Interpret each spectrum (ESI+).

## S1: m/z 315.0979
58.0654=4 274.0713=14(C14H12NO5+) 297.0870=100(C16H13N2O4+) 298.0900=10 315.0972=35(precursor)
Which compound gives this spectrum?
Ion formula probably C16H15N2O5+. (p = 0.66). Observed at 238 s.

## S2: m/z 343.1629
163.0728=2(C8H12NaO2+) 169.1052=1 188.0684=28(C9H11NNaO2+) 189.0718=1 196.0946=31(C8H15NNaO3+) 197.0981=2 203.1044=1 268.1736=2 273.0758=1 296.1687=2 314.1785=2 343.1626=100(precursor)
Annotation?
C17H24N2NaO4+; most likely C17H24N2O4 as [M+Na]+. No structure assigned. (p = 0.95). Observed at 250 s.
Ranked candidates for C17H24N2O4 [M+Na]+: CC(=O)NC(CC(C)C)C(=O)NC(Cc1ccccc1)C(=O)O: 0.12; CC(NC(=O)C(C)(C)C)C(=O)NC(Cc1ccccc1)C(=O)O: 0.04; none of these: 0.84

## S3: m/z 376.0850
55.0182=6(C3H3O+) 88.0758=7(C4H10NO+) 95.0856=3 123.0442=3 145.1012=4 163.0726=3 177.0889=3 207.0995=3 242.0815=7(C14H12NO3+) 270.0764=100(C15H12NO4+) 271.0837=69(C15H13NO4+•) 272.0912=20(C15H14NO4+) 297.0577=5(C17H13O3S+) 298.0532=16(C16H12NO3S+) 299.0330=4 304.0643=9(C15H14NO4S+) 340.0637=8(C18H14NO4S+) 341.0464=10 341.1753=4 358.0743=10(C18H16NO5S+) 359.1462=4 359.1864=6 376.0851=19(precursor)
What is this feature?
Ion formula probably C18H18NO6S+. (p = 0.56). Observed at 255 s.

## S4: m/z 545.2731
81.0700=1(C6H9+) 85.0648=1(C5H9O+) 86.0965=1 95.0491=1(C6H7O+) 113.0598=1(C6H9O2+) 160.0498=1 181.0477=1(C7H10NaO4+) 199.1331=1(C11H19O3+) 256.0169=1 259.0609=1(C14H11O5+) 263.1437=1(C19H19O+) 287.0546=1(C15H11O6+) 293.1905=1(C21H25O+) 318.0402=1 345.2018=1 378.0603=1 405.2423=1(C27H33O3+) 423.2514=1(C25H36NaO4+) 469.2206=1(C25H34NaO7+) 475.1942=7(C23H32NaO9+) 476.1967=1 487.2298=2(C25H36NaO8+) 503.2960=1 505.1246=4 527.0944=1 527.2614=3(C28H40NaO8+) 545.2715=100(precursor)
What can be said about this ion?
C28H42NaO9+; most likely C28H42O9 as [M+Na]+. No structure assigned. (p = 0.96). Observed at 269 s.

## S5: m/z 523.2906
69.0700=11(C5H9+) 71.0493=100(C4H7O+) 81.0700=11(C6H9+) 83.0856=20(C6H11+) 93.0702=10(C7H9+) 95.0493=7(C6H7O+) 95.0857=10(C7H11+) 97.0649=10(C6H9O+) 109.0650=11(C7H9O+) 111.0806=42(C7H11O+) 121.1013=14 123.1170=8(C9H15+) 129.0912=24(C7H13O2+) 137.0601=8(C8H9O2+) 151.0393=11(C8H7O3+) 159.0661=8(C7H11O4+) 161.0960=9(C11H13O+) 173.0963=10(C12H13O+) 175.1120=15(C12H15O+) 187.1120=8(C13H15O+) 189.0909=8(C12H13O2+) 189.1275=8(C13H17O+) 191.0705=14(C11H11O3+) 235.0605=19(C12H11O5+) 247.0605=14(C13H11O5+) 259.0605=14(C14H11O5+) 271.0611=11(C15H11O5+) 273.0765=8(C15H13O5+) 341.1738=7 347.2224=11(C21H31O4+) 469.2584=20(C28H37O6+) 481.2500=7 483.2722=39 487.2698=21(C28H39O7+) 505.2807=30(C28H41O8+) 523.2922=40(precursor)
Best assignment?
Ion formula C28H43O9+; adduct and structure open. (p = 0.93). Observed at 270 s.

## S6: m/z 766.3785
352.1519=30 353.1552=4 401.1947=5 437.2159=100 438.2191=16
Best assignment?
No confident match or formula. Observed at 275 s.

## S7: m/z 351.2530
55.0182=17 55.0546=11(C4H7+) 57.0338=24(C3H5O+) 57.0702=9(C4H9+) 67.0544=13(C5H7+) 69.0700=12(C5H9+) 71.0856=9(C5H11+) 79.0543=8(C6H7+) 81.0700=24(C6H9+) 83.0856=17(C6H11+) 85.1012=31(C6H13+) 93.0700=16(C7H9+) 95.0856=24(C7H11+) 97.0649=9(C6H9O+) 99.0806=10(C6H11O+) 105.0700=8(C8H9+) 107.0856=15(C8H11+) 109.1013=13(C8H13+) 111.0805=37(C7H11O+) 113.0962=41(C7H13O+) 119.0856=10(C9H11+) 121.1013=14 123.1168=9(C9H15+) 133.1013=11(C10H13+) 135.1169=13(C10H15+) 139.1119=6(C9H15O+) 145.1015=6(C11H13+) 147.1170=12(C11H15+) 149.1326=8(C11H17+) 161.1326=7(C12H17+) 175.1482=7 221.1537=6(C14H21O2+) 277.2163=12(C18H29O2+) 307.2632=18 333.2426=18(C21H33O3+) 351.2538=100(precursor)
What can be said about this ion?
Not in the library, but it fragments like FA 18:3;O offset by +56.0262 = +C3H4O. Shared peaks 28, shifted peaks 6. Formula C21H34O4, [M+H]+. The scaffold is a hypothesis. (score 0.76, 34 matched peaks). Observed at 294 s.

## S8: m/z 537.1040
151.0390=5(C8H7O3+) 191.0704=5(C11H11O3+) 193.0497=4 207.0653=8(C11H11O4+) 219.0653=4(C12H11O4+) 257.0446=14(C14H9O5+) 313.0346=7(C16H9O7+) 347.2214=3 445.0917=6(C25H17O8+) 463.1028=6(C25H19O9+) 473.0867=79(C26H17O9+) 474.0904=12 491.0975=100(C26H19O10+) 492.1006=14 519.0914=9(C27H19O11+)
What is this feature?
C27H21O12+; most likely C27H20O12 as [M+H]+. No structure assigned. (p = 0.95). Observed at 294 s.

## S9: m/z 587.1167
95.0492=2(C6H7O+) 243.0657=1 245.0454=1 254.0559=2 257.0809=1(C15H13O4+) 259.0615=2 265.0475=5(C14H10NaO4+) 280.0341=3 282.0765=2 293.0421=17(C15H10NaO5+) 294.0499=33(C15H11NaO5+•) 295.0535=3 298.0453=2 334.0785=1 360.0505=2 383.2597=2 420.0733=2 477.0943=1(C27H18NaO7+) 485.1244=4(C28H21O8+) 497.1183=1 507.1053=3(C28H20NaO8+) 509.2534=2 515.1307=1(C27H24NaO9+) 523.1003=4(C28H20NaO9+) 525.1158=7(C28H22NaO9+) 527.0961=2(C27H20NaO10+) 529.1141=2(C29H21O10+) 541.1099=2(C28H22NaO10+) 543.1268=28(C28H24NaO10+) 544.1306=5 547.1374=4 551.0956=12 552.0981=2 569.1052=19(C29H22NaO11+) 570.1102=3 587.1167=100(precursor)
What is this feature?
C29H24NaO12+; most likely C29H24O12 as [M+Na]+. No structure assigned. (p = 0.91). Observed at 306 s.

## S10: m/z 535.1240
85.0649=8(C5H9O+) 95.0491=4 113.0598=9(C6H9O2+) 147.1168=3 179.0342=5(C9H7O4+) 184.0736=16(C9H12O4+•) 191.0707=5(C11H11O3+) 206.0575=17(C11H10O4+•) 207.0643=4 217.0500=5(C12H9O4+) 219.0654=9(C12H11O4+) 243.0654=42(C14H11O4+) 244.0687=5 253.1951=5 255.0654=18(C15H11O4+) 256.0727=4 271.0602=16(C15H11O5+) 271.2057=6 273.0755=6(C15H13O5+) 283.0602=68(C16H11O5+) 283.2427=6 284.0646=8 311.0551=96(C17H11O6+) 312.0607=22 360.0989=4 413.3071=5 459.2741=5 471.1076=100(C27H19O8+) 472.1107=17 475.1050=5 489.1183=74(C27H21O9+) 490.1214=14 517.1135=82(C28H21O10+) 517.3167=11 518.1169=14 535.1283=5(precursor)
What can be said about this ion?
C28H23O11+; most likely C28H22O11 as [M+H]+. No structure assigned. (p = 0.95). Observed at 310 s.
Ranked candidates for C28H22O11 [M+H]+: ustilaginoidin I, Cc1cc(=O)c2c(O)c3c(cc2o1)C(c1c(O)cc(O)c2c(O)c4c(cc12)OC(CO)CC4=O)C(O)=CC3O: 0.19; none of these: 0.81

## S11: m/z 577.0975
193.0492=7(C10H9O4+) 203.0341=8(C11H7O4+) 205.0498=23(C11H9O4+) 215.0700=7(C13H11O3+) 219.0652=7(C12H11O4+) 233.0446=52(C12H9O5+) 243.0652=33(C14H11O4+) 245.0446=13(C13H9O5+) 245.0811=15(C14H13O4+) 261.0403=10(C13H9O6+) 271.0602=87(C15H11O5+) 272.0658=12 273.0757=28(C15H13O5+) 289.0345=100(C14H9O7+) 289.0707=86(C15H13O6+) 290.0391=10 301.0348=15(C15H9O7+) 341.0293=16(C17H9O8+) 457.0956=8 467.0775=11(C27H15O8+) 469.0912=8(C27H17O8+) 485.0871=14(C27H17O9+) 487.1025=9(C27H19O9+) 495.0710=9(C28H15O9+) 497.0866=31(C28H17O9+) 498.0518=10 503.0979=11(C27H19O10+) 513.0815=45(C28H17O10+) 514.0836=7 515.0971=23(C28H19O10+) 523.0660=9(C29H15O10+) 531.0925=21(C28H19O11+) 541.0742=23 559.0864=71(C29H19O12+) 560.0887=12 577.0974=60(precursor)
Identity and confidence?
Ion formula C29H21O13+; adduct and structure open. (p = 0.93). Observed at 315 s.

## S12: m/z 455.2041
142.0475=6 161.0574=6(C8H10NaO2+) 205.0473=11(C9H10NaO4+) 210.0374=14 223.0578=59(C9H12NaO5+) 224.0612=3 255.1357=30(C15H20NaO2+) 256.1392=3 269.1880=2 273.1460=2(C15H22NaO3+) 287.1980=5(C17H28NaO2+) 311.1983=4(C19H28NaO2+) 393.2036=43(C23H30NaO4+) 394.2004=7 412.2087=9 420.2141=7 437.1935=7(C24H30NaO6+) 437.2675=2 438.2259=18 455.2045=100(precursor)
Best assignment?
C24H32NaO7+; most likely C24H32O7 as [M+Na]+. No structure assigned. (p = 0.95). Observed at 322 s.

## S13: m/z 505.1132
69.0700=4(C5H9+) 95.0492=3(C6H7O+) 95.0856=2(C7H11+) 151.0391=8(C8H7O3+) 175.0755=2(C11H11O2+) 191.0701=2(C11H11O3+) 205.0496=2(C11H9O4+) 217.0498=12(C12H9O4+) 219.0657=3(C12H11O4+) 227.0703=2(C14H11O3+) 231.0654=7(C13H11O4+) 233.0443=2(C12H9O5+) 312.2036=3 387.1229=9(C24H19O5+) 397.1069=3(C25H17O5+) 400.0934=3 408.2611=3 409.2725=3 413.1015=5(C25H17O6+) 415.1177=30(C25H19O6+) 416.1229=4 426.2723=5 427.2828=3 433.1283=3(C25H21O7+) 441.0975=9(C26H17O7+) 443.1128=19(C26H19O7+) 444.1165=3 446.0993=3 459.1078=10(C26H19O8+) 461.1238=8(C26H21O8+) 469.0918=7(C27H17O8+) 469.2959=3 477.1190=4(C26H21O9+) 487.1031=8(C27H19O9+) 487.3065=4 505.1134=100(precursor)
Best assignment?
Ion formula C27H21O10+; adduct and structure open. (p = 0.97). Observed at 331 s.

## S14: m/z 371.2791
57.0338=51(C3H5O+) 57.0702=25(C4H9+) 67.0544=49(C5H7+) 69.0700=25(C5H9+) 71.0856=74(C5H11+) 81.0700=96(C6H9+) 83.0855=19(C6H11+) 85.1012=56(C6H13+) 93.0699=26(C7H9+) 95.0856=100(C7H11+) 99.0805=68(C6H11O+) 101.0598=22(C5H9O2+) 105.0700=20(C8H9+) 107.0856=21(C8H11+) 109.1013=50(C8H13+) 111.0441=20(C6H7O2+) 113.0962=65(C7H13O+) 121.1013=25 123.1169=29(C9H15+) 129.0547=39(C6H9O3+) 133.1013=15(C10H13+) 135.1169=21(C10H15+) 137.1326=26(C10H17+) 138.0551=22 147.0653=42(C6H11O4+) 147.1169=18(C11H15+) 155.1067=29(C9H15O2+) 159.1169=16(C12H15+) 161.1326=22(C12H17+) 163.0366=34 173.1325=20(C13H17+) 210.1126=34 231.1721=19 335.2582=63(C21H35O3+) 353.2690=49(C21H37O4+) 354.0796=52
Annotation?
C21H39O5+; most likely C21H38O5 as [M+H]+. No structure assigned. (p = 0.78). Observed at 338 s.

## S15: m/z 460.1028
119.0856=20 135.0805=5 331.0835=4 442.0921=100(C25H16NO7+) 443.0954=16 460.1027=38(precursor)
Best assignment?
Ion formula probably C25H18NO8+. (p = 0.66). Observed at 360 s.
Ranked candidates for C25H17NO8 [M+H]+: COc1cc2oc3c(O)c4c(c(O)c3c(=O)c2cc1O)-c1c(cc2cc[nH]c(=O)c2c1O)CC4 (in silico): 0.10; none of these: 0.90

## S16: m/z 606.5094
56.0499=3 57.0702=4 67.0545=4 69.0701=6(C5H9+) 79.0543=3 81.0700=8(C6H9+) 83.0856=6(C6H11+) 86.0601=41 95.0856=11(C7H11+) 97.1014=4(C7H13+) 105.0700=4(C8H9+) 109.1013=5(C8H13+) 133.1015=5(C10H13+) 147.1169=5(C11H15+) 235.0604=5 259.2425=5(C19H31+) 264.2685=7(C18H34N+) 276.2686=6(C19H34N+) 294.2793=100(C19H36NO+) 295.2826=11 312.2900=17(C19H38NO2+)
What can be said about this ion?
Level 4: C37H68NO5+. Observed at 367 s.

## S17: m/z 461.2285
71.0493=16(C4H7O+) 81.0700=13(C6H9+) 100.0394=17(C4H6NO2+) 105.0701=11(C8H9+) 107.0857=12(C8H11+) 119.0857=17(C9H11+) 126.0551=26(C6H8NO2+) 138.0552=28(C7H8NO2+) 144.0658=29(C6H10NO3+) 152.0344=61(C7H6NO3+) 152.0708=58(C8H10NO2+) 154.0500=15(C7H8NO3+) 156.0656=12(C7H10NO3+) 161.1325=15(C12H17+) 163.1483=47(C12H19+) 170.0813=28(C8H12NO3+) 173.1328=13(C13H17+) 178.0501=100(C9H8NO3+) 196.0607=66(C9H10NO4+) 225.1638=12(C17H21+) 296.1653=14(C19H22NO2+) 298.1803=35(C19H24NO2+) 312.1966=13(C20H26NO2+) 314.1753=23(C19H24NO3+) 316.1906=13(C19H26NO3+) 340.1910=36(C21H26NO3+) 342.1699=12(C20H24NO4+) 358.2016=37(C21H28NO4+) 368.2227=23(C23H30NO3+) 369.2295=13(C23H31NO3+•) 386.1952=31 414.2274=12 415.2235=32(C23H31N2O5+) 443.0961=17 443.2180=17(C24H31N2O6+) 443.2788=11
Which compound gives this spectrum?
Ion formula probably C24H33N2O7+. (p = 0.62). Observed at 370 s.

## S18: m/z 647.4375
57.0702=51(C4H9+) 87.0441=22(C4H7O2+) 89.0598=100(C4H9O2+) 121.0649=20(C8H9O+) 130.0864=5 131.0705=8(C6H11O3+) 133.0861=67(C6H13O3+) 135.0806=3 147.0805=11(C10H11O+) 149.0963=5(C10H13O+) 165.0912=12(C10H13O2+) 175.0968=4(C8H15O4+) 177.1125=18(C8H17O4+) 191.1067=4 209.1175=4(C12H17O3+) 233.1902=24(C16H25O+) 259.2058=3 277.2165=32(C18H29O2+) 321.2423=5(C20H33O3+)
What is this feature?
Ion formula C34H63O11+; adduct and structure open. (p = 0.93). Observed at 399 s.

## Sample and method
Sample origin: Alternaria
MS platform: Q Exactive
Time: 3 weeks
Method: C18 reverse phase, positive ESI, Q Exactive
Extract: ethyl acetate
Material: fungal culture extract
Study: Chemical and Genetic Fungal Diversity
Keywords: LCMS, ALTERNARIA
Accession: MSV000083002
